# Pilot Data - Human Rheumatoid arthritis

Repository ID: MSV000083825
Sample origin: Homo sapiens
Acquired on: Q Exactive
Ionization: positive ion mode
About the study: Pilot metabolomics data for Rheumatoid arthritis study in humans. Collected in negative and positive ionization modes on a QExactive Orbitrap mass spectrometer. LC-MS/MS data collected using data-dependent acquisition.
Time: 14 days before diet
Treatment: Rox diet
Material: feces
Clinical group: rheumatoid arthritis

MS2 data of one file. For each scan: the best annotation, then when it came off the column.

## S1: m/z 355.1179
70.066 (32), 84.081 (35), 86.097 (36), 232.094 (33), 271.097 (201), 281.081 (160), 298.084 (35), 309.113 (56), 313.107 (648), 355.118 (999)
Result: Ion formula C20H19O6+; adduct and structure open. Confidence 1.00. It comes off at 3.2 min.
Peaks:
- 355.118 = C20H19O6+ (precursor)
- 313.107 = C18H17O5+ (C2H2O lost)
- 309.113 = C19H17O4+ (CH2O2 lost)
- 281.081 = C17H13O4+ (C3H6O2 lost)
- 271.097 = C16H15O4+ (C4H4O2 lost)
Ranked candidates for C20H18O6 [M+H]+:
- Triacetyl resveratrol, CC(=O)Oc1ccc(C=Cc2cc(OC(C)=O)cc(OC(C)=O)c2)cc1 0.10
- COc1cc(C=CC=O)cc(-c2cc(C=CC=O)cc(OC)c2O)c1O 0.07
- COc1cc(-c2oc3c(OC)cc(C=CCO)cc3c2C=O)ccc1O 0.04
- other 0.79

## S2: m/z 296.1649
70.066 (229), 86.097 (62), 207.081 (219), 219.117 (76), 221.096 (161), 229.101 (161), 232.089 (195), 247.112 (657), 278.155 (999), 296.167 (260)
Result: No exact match. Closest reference: E-10-Hydroxynortriptyline, CNCCC=C1c2ccccc2CC(O)c2ccccc21 ([M+H]+ 280.1696), shifted by +15.9949 (+O). Likely C19H21NO2, observed as [M+H]+. Suggests an extra oxygen (hydroxylated or oxidized form). The formula is firmer than the structure. It comes off at 2.7 min.
Peaks:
- 296.167 = C19H22NO2+ (precursor)
- 278.155 = C19H20NO+ (H2O lost)
- 247.112 = C18H15O+ (CH7NO lost)
- 232.089 = C17H12O+•
- 229.101 = C18H13+ (CH9NO2 lost)
- 221.096 = C16H13O+ (C3H9NO lost)
- 219.117 = C17H15+ (C2H7NO2 lost)
- 207.081 = C15H11O+ (C4H11NO lost)
- 70.066 = C4H8N+

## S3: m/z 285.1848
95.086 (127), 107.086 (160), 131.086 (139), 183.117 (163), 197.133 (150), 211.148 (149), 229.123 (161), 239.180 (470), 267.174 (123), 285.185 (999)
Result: Ion formula C19H25O2+; adduct and structure open. Confidence 1.00. It comes off at 3.3 min.
Peaks:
- 285.185 = C19H25O2+ (precursor)
- 267.174 = C19H23O+ (H2O lost)
- 239.180 = C18H23+ (CH2O2 lost)
- 229.123 = C15H17O2+ (C4H8 lost)
- 211.148 = C16H19+ (C3H6O2 lost)
- 197.133 = C15H17+ (C4H8O2 lost)
- 183.117 = C14H15+
- 131.086 = C10H11+
- 107.086 = C8H11+
- 95.086 = C7H11+

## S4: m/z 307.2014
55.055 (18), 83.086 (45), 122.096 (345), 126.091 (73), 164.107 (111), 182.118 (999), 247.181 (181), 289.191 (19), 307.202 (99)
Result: Tentative composition C17H27N2O3+. Confidence 0.51. It comes off at 3.6 min.
Peaks:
- 307.202 = C17H27N2O3+ (precursor)
- 247.181 = C15H23N2O+ (C2H4O2 lost)
- 182.118 = C10H16NO2+
- 164.107 = C10H14NO+
- 126.091 = C7H12NO+
- 122.096 = C8H12N+
- 83.086 = C6H11+

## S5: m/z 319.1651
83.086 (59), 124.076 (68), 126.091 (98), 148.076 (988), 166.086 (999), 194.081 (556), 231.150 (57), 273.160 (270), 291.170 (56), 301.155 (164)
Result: C17H23N2O4+; most likely C17H22N2O4 as [M+H]+. No structure assigned. Confidence 0.94. It comes off at 3.2 min.
Peaks:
- 301.155 = C17H21N2O3+ (H2O lost)
- 291.170 = C16H23N2O3+ (CO lost)
- 273.160 = C16H21N2O2+ (CH2O2 lost)
- 231.150 = C14H19N2O+ (C3H4O3 lost)
- 194.081 = C10H12NO3+
- 166.086 = C9H12NO2+
- 148.076 = C9H10NO+
- 126.091 = C7H12NO+
- 124.076 = C7H10NO+
- 83.086 = C6H11+

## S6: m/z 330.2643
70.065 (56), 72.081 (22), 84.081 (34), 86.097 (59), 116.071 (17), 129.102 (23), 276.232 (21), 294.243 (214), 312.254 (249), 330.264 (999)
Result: Tentative composition C18H36NO4+. Confidence 0.90. It comes off at 2.8 min.
Peaks:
- 330.264 = C18H36NO4+ (precursor)
- 312.254 = C18H34NO3+ (H2O lost)
- 294.243 = C18H32NO2+ (2 H2O lost)
- 276.232 = C18H30NO+ (3 H2O lost)
- 116.071 = C5H10NO2+
- 86.097 = C5H12N+
- 84.081 = C5H10N+
- 72.081 = C4H10N+
- 70.065 = C4H8N+
Ranked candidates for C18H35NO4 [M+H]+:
- CC1NC(CCCCCCCCCC(O)CC(=O)O)CCC1O 0.13
- other 0.87

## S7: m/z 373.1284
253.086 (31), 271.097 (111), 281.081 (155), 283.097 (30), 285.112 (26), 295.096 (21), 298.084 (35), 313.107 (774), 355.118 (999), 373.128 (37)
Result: Ion formula C20H21O7+; adduct and structure open. Confidence 0.98. It comes off at 3.2 min.
Peaks:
- 373.128 = C20H21O7+ (precursor)
- 355.118 = C20H19O6+ (H2O lost)
- 313.107 = C18H17O5+ (C2H4O2 lost)
- 281.081 = C17H13O4+ (C3H8O3 lost)
- 271.097 = C16H15O4+

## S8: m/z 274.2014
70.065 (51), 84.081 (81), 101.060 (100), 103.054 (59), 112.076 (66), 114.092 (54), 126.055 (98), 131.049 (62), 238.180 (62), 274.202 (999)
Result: C14H28NO4+; most likely C14H27NO4 as [M+H]+. No structure assigned. Confidence 0.94. It comes off at 2.5 min.
Peaks:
- 274.202 = C14H28NO4+ (precursor)
- 238.180 = C14H24NO2+ (2 H2O lost)
- 131.049 = C9H7O+
- 126.055 = C6H8NO2+
- 114.092 = C6H12NO+
- 112.076 = C6H10NO+
- 103.054 = C8H7+
- 101.060 = C5H9O2+
- 84.081 = C5H10N+
- 70.065 = C4H8N+
Ranked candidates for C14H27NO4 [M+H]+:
- O=C(O)CCCCCCCCNCCCCC(=O)O (in silico) 0.19
- other 0.81

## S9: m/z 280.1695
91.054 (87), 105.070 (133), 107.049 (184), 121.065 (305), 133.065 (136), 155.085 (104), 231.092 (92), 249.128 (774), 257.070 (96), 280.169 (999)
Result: C19H22NO+; most likely C19H21NO as [M+H]+. No structure assigned. Class: Dibenzocycloheptenes. Confidence 0.98. It comes off at 3.1 min.
Peaks:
- 280.169 = C19H22NO+ (precursor)
- 249.128 = C18H17O+ (CH5N lost)
- 155.085 = C12H11+
- 133.065 = C9H9O+
- 121.065 = C8H9O+
- 107.049 = C7H7O+
- 105.070 = C8H9+
- 91.054 = C7H7+
Ranked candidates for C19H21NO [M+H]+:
- CNCCC=C1c2ccccc2CCc2cc(O)ccc21 0.18
- CNCCC=C1c2ccccc2CCc2cccc(O)c21 (in silico) 0.03
- CNCCC=C1c2ccccc2CCc2c(O)cccc21 (in silico) 0.03
- other 0.76

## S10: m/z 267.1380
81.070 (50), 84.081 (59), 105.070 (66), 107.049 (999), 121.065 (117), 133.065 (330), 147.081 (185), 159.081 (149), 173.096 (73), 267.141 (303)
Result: Ion formula C18H19O2+; adduct and structure open. Confidence 1.00. It comes off at 3.3 min.
Peaks:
- 267.141 = C18H19O2+ (precursor)
- 173.096 = C12H13O+ (C6H6O lost)
- 159.081 = C11H11O+
- 147.081 = C10H11O+
- 133.065 = C9H9O+
- 121.065 = C8H9O+
- 107.049 = C7H7O+
- 105.070 = C8H9+
- 81.070 = C6H9+

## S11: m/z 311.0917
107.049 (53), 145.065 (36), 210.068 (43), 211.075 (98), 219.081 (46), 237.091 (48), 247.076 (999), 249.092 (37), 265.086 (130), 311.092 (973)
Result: C18H15O5+; most likely C18H14O5 as [M+H]+. No structure assigned. Confidence 0.97. It comes off at 2.9 min.
Peaks:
- 311.092 = C18H15O5+ (precursor)
- 265.086 = C17H13O3+ (CH2O2 lost)
- 247.076 = C17H11O2+ (CH2O2 + H2O lost)
- 237.091 = C16H13O2+ (C2H2O3 lost)
- 219.081 = C16H11O+ (C2H4O4 lost)
- 211.075 = C14H11O2+
- 107.049 = C7H7O+

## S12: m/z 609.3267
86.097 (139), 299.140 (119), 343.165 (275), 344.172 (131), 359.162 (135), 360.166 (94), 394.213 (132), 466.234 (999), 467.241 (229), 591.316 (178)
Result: C33H45N4O7+; most likely C33H44N4O7 as [M+H]+. No structure assigned. Class: Tetrapyrroles and derivatives. Confidence 0.96. It comes off at 3.2 min.
Peaks:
- 467.241 = C26H33N3O5+•
- 466.234 = C26H32N3O5+
- 394.213 = C23H28N3O3+
- 359.162 = C22H21N3O2+•
- 344.172 = C16H26NO7+
- 343.165 = C19H23N2O4+
- 299.140 = C17H19N2O3+
- 86.097 = C5H12N+

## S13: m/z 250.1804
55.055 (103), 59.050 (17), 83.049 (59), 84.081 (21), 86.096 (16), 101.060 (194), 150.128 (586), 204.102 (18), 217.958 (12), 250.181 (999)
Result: Ion formula C15H24NO2+; adduct and structure open. Confidence 1.00. It comes off at 2.7 min.
Peaks:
- 250.181 = C15H24NO2+ (precursor)
- 150.128 = C10H16N+
- 101.060 = C5H9O2+
- 83.049 = C5H7O+
- 55.055 = C4H7+

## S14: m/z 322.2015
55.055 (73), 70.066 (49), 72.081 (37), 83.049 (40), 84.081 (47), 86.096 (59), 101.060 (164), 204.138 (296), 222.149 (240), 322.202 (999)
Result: Ion formula C18H28NO4+; adduct and structure open. Confidence 1.00. It comes off at 2.6 min.
Peaks:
- 322.202 = C18H28NO4+ (precursor)
- 222.149 = C13H20NO2+
- 204.138 = C13H18NO+
- 101.060 = C5H9O2+
- 86.096 = C5H12N+
- 84.081 = C5H10N+
- 83.049 = C5H7O+
- 72.081 = C4H10N+
- 70.066 = C4H8N+
- 55.055 = C4H7+

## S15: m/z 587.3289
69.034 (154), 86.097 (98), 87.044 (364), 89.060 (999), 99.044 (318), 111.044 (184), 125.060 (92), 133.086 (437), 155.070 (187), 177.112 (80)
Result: Ion formula C26H51O14+; adduct and structure open. Confidence 0.97. It comes off at 2.7 min.
Peaks:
- 177.112 = C8H17O4+
- 155.070 = C8H11O3+
- 133.086 = C6H13O3+
- 125.060 = C7H9O2+
- 111.044 = C6H7O2+
- 99.044 = C5H7O2+
- 89.060 = C4H9O2+
- 87.044 = C4H7O2+
- 69.034 = C4H5O+

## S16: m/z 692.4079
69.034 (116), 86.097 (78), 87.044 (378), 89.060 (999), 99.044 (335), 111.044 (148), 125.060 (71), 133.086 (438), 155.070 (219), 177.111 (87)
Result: C30H62NO16+; most likely C30H58O16 as [M+NH4]+. No structure assigned. Confidence 0.94. It comes off at 2.8 min.
Peaks:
- 177.111 = C8H17O4+
- 155.070 = C8H11O3+
- 133.086 = C6H13O3+
- 125.060 = C7H9O2+
- 111.044 = C6H7O2+
- 99.044 = C5H7O2+
- 89.060 = C4H9O2+
- 87.044 = C4H7O2+
- 69.034 = C4H5O+

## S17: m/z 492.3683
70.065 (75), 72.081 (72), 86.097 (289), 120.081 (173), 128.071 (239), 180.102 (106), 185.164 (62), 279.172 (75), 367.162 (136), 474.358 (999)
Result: Tentative composition C29H50NO5+. Confidence 0.82. It comes off at 3.3 min.
Peaks:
- 474.358 = C29H48NO4+ (H2O lost)
- 180.102 = C10H14NO2+
- 128.071 = C6H10NO2+
- 120.081 = C8H10N+
- 86.097 = C5H12N+
- 72.081 = C4H10N+
- 70.065 = C4H8N+

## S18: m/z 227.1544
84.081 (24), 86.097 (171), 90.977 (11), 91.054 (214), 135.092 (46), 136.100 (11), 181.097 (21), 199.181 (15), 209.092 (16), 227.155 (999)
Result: C15H19N2+; most likely C15H18N2 as [M+H]+. No structure assigned. Confidence 0.86. It comes off at 2.9 min.
Peaks:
- 227.155 = C15H19N2+ (precursor)
- 135.092 = C8H11N2+ (C7H8 lost)
- 91.054 = C7H7+
- 86.097 = C5H12N+
- 84.081 = C5H10N+

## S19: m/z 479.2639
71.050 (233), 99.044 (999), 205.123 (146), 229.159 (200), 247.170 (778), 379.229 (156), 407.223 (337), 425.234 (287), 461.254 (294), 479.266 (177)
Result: Formula only (level 4): ion C26H39O8+; adduct uncertain. It comes off at 3.5 min.
Peaks:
- 479.266 = C26H39O8+ (precursor)
- 461.254 = C26H37O7+ (H2O lost)
- 425.234 = C26H33O5+ (3 H2O lost)
- 407.223 = C26H31O4+ (H8O4 lost)
- 247.170 = C16H23O2+
- 229.159 = C16H21O+
- 205.123 = C13H17O2+
- 99.044 = C5H7O2+
- 71.050 = C4H7O+

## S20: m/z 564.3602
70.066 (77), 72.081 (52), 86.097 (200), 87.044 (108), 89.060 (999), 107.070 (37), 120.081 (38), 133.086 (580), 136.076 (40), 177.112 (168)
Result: Ion formula C24H54NO13+; adduct and structure open. Class: Organooxygen compounds. Confidence 1.00. It comes off at 2.7 min.
Peaks:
- 177.112 = C8H17O4+
- 133.086 = C6H13O3+
- 89.060 = C4H9O2+
- 87.044 = C4H7O2+

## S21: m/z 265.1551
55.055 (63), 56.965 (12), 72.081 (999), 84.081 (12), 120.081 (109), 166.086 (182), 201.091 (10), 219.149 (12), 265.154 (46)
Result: C14H20N2O3, seen as [M+H]+. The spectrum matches Valylphenylalanine, CC(C)C(N)C(=O)NC(Cc1ccccc1)C(=O)O (MSI level 2). Belongs to Carboxylic acids and derivatives. It comes off at 2.6 min.
Peaks:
- 265.154 = C14H21N2O3+ (precursor)
- 219.149 = C13H19N2O+ (CH2O2 lost)
- 166.086 = C9H12NO2+ (C5H9NO lost)
- 120.081 = C8H10N+ phenylalanine immonium
- 72.081 = C4H10N+ valine immonium
- 55.055 = C4H7+

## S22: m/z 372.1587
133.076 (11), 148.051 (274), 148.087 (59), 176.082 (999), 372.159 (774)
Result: Best structure, with high confidence: Trazodone, O=c1n(CCCN2CCN(c3cccc(Cl)c3)CC2)nc2ccccn12 (C19H22ClN5O, [M+H]+). Class: Diazinanes. Confidence 1.00. It comes off at 3.1 min.
Peaks:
- 372.159 = C19H23ClN5O+ (precursor)
- 176.082 = C9H10N3O+
- 148.087 = C8H10N3+
- 148.051 = C7H6N3O+
Ranked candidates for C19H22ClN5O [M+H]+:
- Trazodone, O=c1n(CCCN2CCN(c3cccc(Cl)c3)CC2)nc2ccccn12 1.00
- other 0.00

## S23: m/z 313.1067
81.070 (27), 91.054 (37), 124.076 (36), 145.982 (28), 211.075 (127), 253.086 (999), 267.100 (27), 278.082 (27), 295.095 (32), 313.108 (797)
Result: Tentative composition C18H17O5+. Confidence 0.63. It comes off at 3.5 min.
Peaks:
- 313.108 = C18H17O5+ (precursor)
- 253.086 = C16H13O3+ (C2H4O2 lost)
- 211.075 = C14H11O2+

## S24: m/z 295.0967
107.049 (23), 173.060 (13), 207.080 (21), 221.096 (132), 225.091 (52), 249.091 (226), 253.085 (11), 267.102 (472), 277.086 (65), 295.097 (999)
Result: Ion formula C18H15O4+; adduct and structure open. Confidence 1.00. It comes off at 3.1 min.
Peaks:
- 295.097 = C18H15O4+ (precursor)
- 277.086 = C18H13O3+ (H2O lost)
- 267.102 = C17H15O3+ (CO lost)
- 249.091 = C17H13O2+ (CH2O2 lost)
- 225.091 = C15H13O2+ (C3H2O2 lost)
- 221.096 = C16H13O+ (C2H2O3 lost)
- 207.080 = C15H11O+ (C3H4O3 lost)
- 107.049 = C7H7O+

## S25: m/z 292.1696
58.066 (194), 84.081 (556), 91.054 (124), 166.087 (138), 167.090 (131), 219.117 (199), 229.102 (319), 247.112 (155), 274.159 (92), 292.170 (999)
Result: C20H22NO+; most likely C20H21NO as [M+H]+. No structure assigned. Class: Dibenzocycloheptenes. Confidence 0.90. It comes off at 3.3 min.
Peaks:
- 292.170 = C20H22NO+ (precursor)
- 274.159 = C20H20N+ (H2O lost)
- 247.112 = C18H15O+ (C2H7N lost)
- 229.102 = C18H13+ (C2H9NO lost)
- 219.117 = C17H15+ (C3H7NO lost)
- 91.054 = C7H7+
- 84.081 = C5H10N+
- 58.066 = C3H8N+
Ranked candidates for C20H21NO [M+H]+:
- CN(C)CCC=C1c2ccccc2C2OC2c2ccccc21 0.24
- CN(C)CCC=C1c2ccccc2CC(=O)c2ccccc21 (in silico) 0.14
- other 0.62

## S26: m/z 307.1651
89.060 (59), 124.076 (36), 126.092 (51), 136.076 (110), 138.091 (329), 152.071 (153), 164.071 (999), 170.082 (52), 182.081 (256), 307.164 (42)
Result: Ion formula C16H23N2O4+; adduct and structure open. Confidence 0.99. It comes off at 2.8 min.
Peaks:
- 307.164 = C16H23N2O4+ (precursor)
- 182.081 = C9H12NO3+
- 170.082 = C8H12NO3+
- 164.071 = C9H10NO2+
- 152.071 = C8H10NO2+
- 138.091 = C8H12NO+
- 136.076 = C8H10NO+
- 126.092 = C7H12NO+

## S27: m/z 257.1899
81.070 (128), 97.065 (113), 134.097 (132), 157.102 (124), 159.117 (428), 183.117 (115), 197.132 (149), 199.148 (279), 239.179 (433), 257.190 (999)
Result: Ion formula C18H25O+; adduct and structure open. Confidence 1.00. It comes off at 3.5 min.
Peaks:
- 257.190 = C18H25O+ (precursor)
- 239.179 = C18H23+ (H2O lost)
- 199.148 = C15H19+ (C3H6O lost)
- 197.132 = C15H17+ (C3H8O lost)
- 183.117 = C14H15+ (C4H10O lost)
- 159.117 = C12H15+ (C6H10O lost)
- 157.102 = C12H13+
- 97.065 = C6H9O+
- 81.070 = C6H9+

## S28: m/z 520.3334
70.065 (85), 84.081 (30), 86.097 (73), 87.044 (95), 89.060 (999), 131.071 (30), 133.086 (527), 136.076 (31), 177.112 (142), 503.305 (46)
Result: Ion formula C22H50NO12+; adduct and structure open. Class: Organooxygen compounds. Confidence 0.98. It comes off at 2.7 min.
Peaks:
- 177.112 = C8H17O4+
- 133.086 = C6H13O3+
- 89.060 = C4H9O2+
- 87.044 = C4H7O2+

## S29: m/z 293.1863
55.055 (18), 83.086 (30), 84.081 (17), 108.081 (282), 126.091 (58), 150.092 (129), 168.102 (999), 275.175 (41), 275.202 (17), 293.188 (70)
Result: Ion formula C16H25N2O3+; adduct and structure open. Confidence 0.98. It comes off at 3.5 min.
Peaks:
- 293.188 = C16H25N2O3+ (precursor)
- 275.175 = C16H23N2O2+ (H2O lost)
- 168.102 = C9H14NO2+
- 150.092 = C9H12NO+
- 126.091 = C7H12NO+
- 108.081 = C7H10N+

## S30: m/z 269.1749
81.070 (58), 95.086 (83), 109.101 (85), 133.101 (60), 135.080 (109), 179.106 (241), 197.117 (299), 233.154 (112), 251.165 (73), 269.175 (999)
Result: Precursor ion composition C15H25O4+; no structure assigned. It comes off at 2.6 min.
Peaks:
- 269.175 = C15H25O4+ (precursor)
- 251.165 = C15H23O3+ (H2O lost)
- 233.154 = C15H21O2+ (2 H2O lost)
- 197.117 = C11H17O3+ (C4H8O lost)
- 179.106 = C11H15O2+ (C4H10O2 lost)
- 135.080 = C9H11O+
- 133.101 = C10H13+
- 109.101 = C8H13+
- 95.086 = C7H11+
- 81.070 = C6H9+

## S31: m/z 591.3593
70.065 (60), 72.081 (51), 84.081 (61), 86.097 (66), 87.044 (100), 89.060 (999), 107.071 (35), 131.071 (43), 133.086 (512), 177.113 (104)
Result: C26H54O14, [M+H]+: HO-PEG13-OH or an isomer (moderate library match). OCCOCCOCCOCCOCCOCCOCCOCCOCCOCCOCCOCCOCCO. It comes off at 2.8 min.
Peaks:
- 177.113 = C8H17O4+
- 133.086 = C6H13O3+
- 131.071 = C6H11O3+
- 89.060 = C4H9O2+
- 87.044 = C4H7O2+

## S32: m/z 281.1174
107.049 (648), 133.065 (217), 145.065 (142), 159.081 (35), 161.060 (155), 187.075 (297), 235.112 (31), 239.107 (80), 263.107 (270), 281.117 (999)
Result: Ion formula C18H17O3+; adduct and structure open. Confidence 1.00. It comes off at 3.0 min.
Peaks:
- 281.117 = C18H17O3+ (precursor)
- 263.107 = C18H15O2+ (H2O lost)
- 239.107 = C16H15O2+ (C2H2O lost)
- 235.112 = C17H15O+ (CH2O2 lost)
- 187.075 = C12H11O2+ (C6H6O lost)
- 161.060 = C10H9O2+
- 159.081 = C11H11O+
- 145.065 = C10H9O+
- 133.065 = C9H9O+
- 107.049 = C7H7O+

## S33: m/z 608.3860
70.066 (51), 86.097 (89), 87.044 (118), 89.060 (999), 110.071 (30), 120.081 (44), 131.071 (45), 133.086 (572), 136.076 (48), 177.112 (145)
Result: Ion formula C26H58NO14+; adduct and structure open. Class: Organooxygen compounds. Confidence 0.99. It comes off at 2.8 min.
Peaks:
- 177.112 = C8H17O4+
- 133.086 = C6H13O3+
- 131.071 = C6H11O3+
- 89.060 = C4H9O2+
- 87.044 = C4H7O2+

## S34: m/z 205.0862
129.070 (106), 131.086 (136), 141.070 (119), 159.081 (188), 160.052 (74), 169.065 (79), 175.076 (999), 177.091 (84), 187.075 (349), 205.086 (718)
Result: Level 3: related to the [M+H-H2O]+ ion of 1-[3-hydroxy-2-(2-hydroxypropan-2-yl)-2,3-dihydro-1-benzofuran-5-yl]ethanone, CC(=O)c1ccc2c(c1)C(O)C(C(C)(C)O)O2, with -CH2 (-14.0157 Da). Ion formula C12H13O3+. The link is tentative. It comes off at 2.7 min.
Peaks:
- 205.086 = C12H13O3+ (precursor)
- 187.075 = C12H11O2+ (H2O lost)
- 175.076 = C11H11O2+ (CH2O lost)
- 169.065 = C12H9O+ (2 H2O lost)
- 159.081 = C11H11O+ (CH2O2 lost)
- 141.070 = C11H9+ (CH2O2 + H2O lost)
- 131.086 = C10H11+ (C2H2O3 lost)
- 129.070 = C10H9+ (C2H4O3 lost)

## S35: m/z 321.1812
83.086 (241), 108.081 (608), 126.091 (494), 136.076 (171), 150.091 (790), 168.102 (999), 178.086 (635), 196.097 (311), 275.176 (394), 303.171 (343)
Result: C17H25N2O4+; most likely C17H24N2O4 as [M+H]+. No structure assigned. Confidence 0.92. It comes off at 3.3 min.
Peaks:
- 303.171 = C17H23N2O3+ (H2O lost)
- 275.176 = C16H23N2O2+ (CH2O2 lost)
- 196.097 = C10H14NO3+
- 178.086 = C10H12NO2+
- 168.102 = C9H14NO2+
- 150.091 = C9H12NO+
- 136.076 = C8H10NO+
- 126.091 = C7H12NO+
- 108.081 = C7H10N+
- 83.086 = C6H11+

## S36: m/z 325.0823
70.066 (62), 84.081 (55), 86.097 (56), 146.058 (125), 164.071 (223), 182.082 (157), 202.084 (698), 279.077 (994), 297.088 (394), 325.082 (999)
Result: Ion formula C17H13N2O5+; adduct and structure open. Confidence 0.91. It comes off at 2.8 min.
Peaks:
- 325.082 = C17H13N2O5+ (precursor)
- 297.088 = C16H13N2O4+ (CO lost)
- 279.077 = C16H11N2O3+ (CH2O2 lost)
